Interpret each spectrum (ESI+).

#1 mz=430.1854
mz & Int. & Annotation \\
85.0283 & 6 & C4H5O2+ \\
97.0282 & 1 &  \\
103.0540 & 2 &  \\
121.0646 & 16 & C8H9O+ \\
127.0388 & 1 &  \\
131.0489 & 100 & C9H7O+ \\
138.0911 & 1 &  \\
268.1327 & 32 & C17H18NO2+ \\
Assignment: Ion formula C23H28NO7+; adduct and structure open. Estimated probability 1.00. RT 6.2 min.

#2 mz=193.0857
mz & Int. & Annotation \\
91.0539 & 1 &  \\
95.0489 & 1 &  \\
105.0698 & 3 & C8H9+ (C3H4O3 lost) \\
107.9598 & 4 &  \\
115.0541 & 38 & C9H7+ (C2H6O3 lost) \\
123.0438 & 1 &  \\
133.0646 & 7 & C9H9O+ (C2H4O2 lost) \\
143.0489 & 46 & C10H7O+ (CH6O2 lost) \\
147.0802 & 3 & C10H11O+ (CH2O2 lost) \\
151.0751 & 6 & C9H11O2+ (C2H2O lost) \\
160.0517 & 5 &  \\
161.0594 & 16 & C10H9O2+ (CH4O lost) \\
163.0390 & 2 &  \\
175.0410 & 3 &  \\
175.0751 & 70 & C11H11O2+ (H2O lost) \\
178.0621 & 2 &  \\
193.0856 & 100 & C11H13O3+ precursor \\
Assignment: Ion formula C11H13O3+; adduct and structure open. Likely class: Cinnamic acids and derivatives. Estimated probability 1.00. RT 6.2 min.

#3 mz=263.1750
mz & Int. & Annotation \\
71.0855 & 9 & C5H11+ \\
99.0803 & 6 & C6H11O+ \\
106.0285 & 6 & C6H4NO+ \\
147.0914 & 31 & C9H11N2+ \\
148.0754 & 100 & C9H10NO+ \\
165.1019 & 23 & C9H13N2O+ (C6H10O lost) \\
175.0384 & 4 &  \\
263.1749 & 5 & C15H23N2O2+ precursor \\
Assignment: Ion C15H23N2O2+, likely [M+H]+ of C15H22N2O2; structure open. Estimated probability 0.99. RT 6.3 min.
Possible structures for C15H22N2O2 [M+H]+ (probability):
0.13 CCCCCC(=O)NCCCC(=O)c1cccnc1 (in silico)
0.87 something else

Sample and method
Species: Nicotiana benthamiana
Instrument: Q Exactive
Study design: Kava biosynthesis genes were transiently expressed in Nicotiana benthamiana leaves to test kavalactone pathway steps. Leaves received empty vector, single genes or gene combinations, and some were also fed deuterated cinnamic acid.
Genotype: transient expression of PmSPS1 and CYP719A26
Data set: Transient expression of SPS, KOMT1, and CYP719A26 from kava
Keywords: PmCYP719A26, kava
MassIVE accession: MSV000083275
